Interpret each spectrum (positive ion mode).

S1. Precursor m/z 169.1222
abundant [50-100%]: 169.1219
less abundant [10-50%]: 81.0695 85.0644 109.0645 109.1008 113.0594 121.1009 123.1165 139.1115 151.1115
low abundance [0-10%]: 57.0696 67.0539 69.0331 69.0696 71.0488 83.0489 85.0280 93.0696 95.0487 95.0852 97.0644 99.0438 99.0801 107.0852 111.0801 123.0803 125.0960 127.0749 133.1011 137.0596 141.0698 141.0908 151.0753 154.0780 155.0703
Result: Ion formula C10H17O2+; adduct and structure open. RT = 6.4 min.
Peak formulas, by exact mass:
169.1219 = C10H17O2+ precursor
151.1115 = C10H15O+ (loss of H2O)
141.0908 = C8H13O2+ (loss of C2H4)
139.1115 = C9H15O+ (loss of CH2O)
133.1011 = C10H13+ (loss of 2 H2O)
127.0749 = C7H11O2+ (loss of C3H6)
125.0960 = C8H13O+ (loss of C2H4O)
123.1165 = C9H15+ (loss of CH2O2)
123.0803 = C8H11O+ (loss of C2H6O)
121.1009 = C9H13+ (loss of CH4O2)
113.0594 = C6H9O2+ (loss of C4H8)
111.0801 = C7H11O+ (loss of C3H6O)
109.1008 = C8H13+ (loss of C2H4O2)
109.0645 = C7H9O+ (loss of C3H8O)
107.0852 = C8H11+ (loss of C2H6O2)
99.0801 = C6H11O+ (loss of C4H6O)
99.0438 = C5H7O2+ (loss of C5H10)
97.0644 = C6H9O+ (loss of C4H8O)
95.0852 = C7H11+ (loss of C3H6O2)
95.0487 = C6H7O+ (loss of C4H10O)
93.0696 = C7H9+ (loss of C3H8O2)
85.0644 = C5H9O+ (loss of C5H8O)
85.0280 = C4H5O2+ (loss of C6H12)
83.0489 = C5H7O+ (loss of C5H10O)
81.0695 = C6H9+ (loss of C4H8O2)
71.0488 = C4H7O+ (loss of C6H10O)
69.0696 = C5H9+ (loss of C5H8O2)
69.0331 = C4H5O+ (loss of C6H12O)
67.0539 = C5H7+ (loss of C5H10O2)

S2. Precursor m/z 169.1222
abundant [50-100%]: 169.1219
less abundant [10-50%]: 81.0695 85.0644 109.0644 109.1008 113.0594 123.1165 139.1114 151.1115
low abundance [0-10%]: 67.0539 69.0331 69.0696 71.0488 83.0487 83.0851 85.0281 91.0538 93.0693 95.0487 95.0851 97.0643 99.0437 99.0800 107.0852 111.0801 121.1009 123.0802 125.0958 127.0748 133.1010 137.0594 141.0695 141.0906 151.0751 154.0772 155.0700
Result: Ion formula C10H17O2+; adduct and structure open. RT = 6.4 min.
Peak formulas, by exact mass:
169.1219 = C10H17O2+ precursor
151.1115 = C10H15O+ (loss of H2O)
141.0906 = C8H13O2+ (loss of C2H4)
139.1114 = C9H15O+ (loss of CH2O)
133.1010 = C10H13+ (loss of 2 H2O)
127.0748 = C7H11O2+ (loss of C3H6)
125.0958 = C8H13O+ (loss of C2H4O)
123.1165 = C9H15+ (loss of CH2O2)
123.0802 = C8H11O+ (loss of C2H6O)
121.1009 = C9H13+ (loss of CH4O2)
113.0594 = C6H9O2+ (loss of C4H8)
111.0801 = C7H11O+ (loss of C3H6O)
109.1008 = C8H13+ (loss of C2H4O2)
109.0644 = C7H9O+ (loss of C3H8O)
107.0852 = C8H11+ (loss of C2H6O2)
99.0800 = C6H11O+ (loss of C4H6O)
99.0437 = C5H7O2+ (loss of C5H10)
97.0643 = C6H9O+ (loss of C4H8O)
95.0851 = C7H11+ (loss of C3H6O2)
95.0487 = C6H7O+ (loss of C4H10O)
93.0693 = C7H9+ (loss of C3H8O2)
91.0538 = C7H7+ (loss of C3H10O2)
85.0644 = C5H9O+ (loss of C5H8O)
85.0281 = C4H5O2+ (loss of C6H12)
83.0487 = C5H7O+ (loss of C5H10O)
81.0695 = C6H9+ (loss of C4H8O2)
71.0488 = C4H7O+ (loss of C6H10O)
69.0696 = C5H9+ (loss of C5H8O2)
69.0331 = C4H5O+ (loss of C6H12O)
67.0539 = C5H7+ (loss of C5H10O2)

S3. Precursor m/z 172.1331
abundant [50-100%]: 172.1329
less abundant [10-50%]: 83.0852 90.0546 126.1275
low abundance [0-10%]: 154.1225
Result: Ion C9H18NO2+, likely [M+H]+ of C9H17NO2; structure open. Class: Carboxylic acids and derivatives. RT = 6.3 min.
Peak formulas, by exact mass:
172.1329 = C9H18NO2+ precursor
126.1275 = C8H16N+ (loss of CH2O2)
90.0546 = C3H8NO2+ (loss of C6H10)
83.0852 = C6H11+ (loss of C3H7NO2)
Ranked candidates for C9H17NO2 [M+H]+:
N-cyclohexyl-2-hydroxypropanamide, CC(O)C(=O)NC1CCCCC1: 0.30
not listed: 0.70

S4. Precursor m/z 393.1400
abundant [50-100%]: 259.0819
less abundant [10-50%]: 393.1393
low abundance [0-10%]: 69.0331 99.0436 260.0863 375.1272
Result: Ion C17H21N4O7+, likely [M+H]+ of C17H20N4O7; structure open. Class: Pteridines and derivatives. RT = 6.4 min.
Peak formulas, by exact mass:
393.1393 = C17H21N4O7+ precursor
259.0819 = C12H11N4O3+ (loss of C5H10O4)
99.0436 = C5H7O2+
Ranked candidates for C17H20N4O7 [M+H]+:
Cc1cc2nc3c(=O)[nH]c(=O)nc-3n(CC(O)C(O)C(O)CO)c2cc1CO: 0.19
Riboflavol, Cc1cc2nc3c(=O)n(O)c(=O)nc-3n(CC(O)C(O)C(O)CO)c2cc1C: 0.16
Cc1cc2c(nc3c(=O)[nH]c(=O)nc-3n2CC(O)C(O)C(O)CO)c(O)c1C (in silico): 0.09
Cc1cc2c(cc1C)[n+]([O-])c1c(=O)[nH]c(=O)nc-1n2CC(O)C(O)C(O)CO: 0.05
Cc1cc2nc3c(=O)[nH]c(=O)nc-3n(CC(O)C(O)C(O)CO)c2c(O)c1C (in silico): 0.04
not listed: 0.47

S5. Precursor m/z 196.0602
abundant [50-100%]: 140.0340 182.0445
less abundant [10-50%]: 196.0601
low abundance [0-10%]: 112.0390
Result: Ion C9H10NO4+, likely [M+H]+ of C9H9NO4; structure open. Class: Pyridines and derivatives. RT = 6.1 min.
Peak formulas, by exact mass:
196.0601 = C9H10NO4+ precursor
182.0445 = C8H8NO4+ (loss of CH2)
140.0340 = C6H6NO3+ (loss of C3H4O)
Ranked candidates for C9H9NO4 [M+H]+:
COC(=O)c1cccc(C(=O)OC)n1: 0.37
not listed: 0.63

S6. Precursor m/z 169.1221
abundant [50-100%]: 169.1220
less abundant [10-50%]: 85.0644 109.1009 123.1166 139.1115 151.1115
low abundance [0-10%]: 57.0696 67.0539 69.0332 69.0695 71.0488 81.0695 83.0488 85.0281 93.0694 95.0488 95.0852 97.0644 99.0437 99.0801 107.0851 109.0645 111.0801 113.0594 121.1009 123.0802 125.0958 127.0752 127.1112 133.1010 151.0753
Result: Ion formula C10H17O2+; adduct and structure open. RT = 6.2 min.
Peak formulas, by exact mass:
169.1220 = C10H17O2+ precursor
151.1115 = C10H15O+ (loss of H2O)
139.1115 = C9H15O+ (loss of CH2O)
133.1010 = C10H13+ (loss of 2 H2O)
127.1112 = C8H15O+ (loss of C2H2O)
125.0958 = C8H13O+ (loss of C2H4O)
123.1166 = C9H15+ (loss of CH2O2)
123.0802 = C8H11O+ (loss of C2H6O)
121.1009 = C9H13+ (loss of CH4O2)
113.0594 = C6H9O2+ (loss of C4H8)
111.0801 = C7H11O+ (loss of C3H6O)
109.1009 = C8H13+ (loss of C2H4O2)
109.0645 = C7H9O+ (loss of C3H8O)
107.0851 = C8H11+ (loss of C2H6O2)
99.0437 = C5H7O2+ (loss of C5H10)
97.0644 = C6H9O+ (loss of C4H8O)
95.0852 = C7H11+ (loss of C3H6O2)
95.0488 = C6H7O+ (loss of C4H10O)
93.0694 = C7H9+ (loss of C3H8O2)
85.0644 = C5H9O+ (loss of C5H8O)
85.0281 = C4H5O2+ (loss of C6H12)
83.0488 = C5H7O+ (loss of C5H10O)
81.0695 = C6H9+ (loss of C4H8O2)
71.0488 = C4H7O+ (loss of C6H10O)
69.0695 = C5H9+ (loss of C5H8O2)
69.0332 = C4H5O+ (loss of C6H12O)
67.0539 = C5H7+ (loss of C5H10O2)
57.0696 = C4H9+ (loss of C6H8O2)

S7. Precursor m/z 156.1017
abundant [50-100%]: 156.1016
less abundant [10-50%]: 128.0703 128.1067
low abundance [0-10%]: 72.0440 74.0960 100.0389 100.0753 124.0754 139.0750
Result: Ion formula C8H14NO2+; adduct and structure open. RT = 6.2 min.
Peak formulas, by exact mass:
156.1016 = C8H14NO2+ precursor
128.1067 = C7H14NO+ (loss of CO)
128.0703 = C6H10NO2+ (loss of C2H4)
124.0754 = C7H10NO+ (loss of CH4O)
100.0753 = C5H10NO+ (loss of C3H4O)
100.0389 = C4H6NO2+ (loss of C4H8)
72.0440 = C3H6NO+ (loss of C5H8O)
Ranked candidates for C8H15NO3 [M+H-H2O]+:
4-(diethylamino)-4-oxobutanoic acid, CCN(CC)C(=O)CCC(=O)O: 0.15
not listed: 0.85

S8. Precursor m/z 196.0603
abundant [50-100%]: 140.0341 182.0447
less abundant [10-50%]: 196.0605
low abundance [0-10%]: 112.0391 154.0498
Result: Ion formula C9H10NO4+; adduct and structure open. Class: Pyridines and derivatives. RT = 6.3 min.
Peak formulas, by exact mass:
196.0605 = C9H10NO4+ precursor
182.0447 = C8H8NO4+ (loss of CH2)
140.0341 = C6H6NO3+ (loss of C3H4O)

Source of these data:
Sample origin: Ostreopsis
Acquired on: LTQ Orbitrap Elite
Study design: Non-targeted LC-MS/MS of the exometabolome of an Ostreopsis dinoflagellate culture. Supernatant was extracted on PPL cartridges at pH 2 and pH 8 and compared with blanks and a palytoxin standard.
Extract: PPL solid phase extraction at pH 2
Material: culture supernatant
Project: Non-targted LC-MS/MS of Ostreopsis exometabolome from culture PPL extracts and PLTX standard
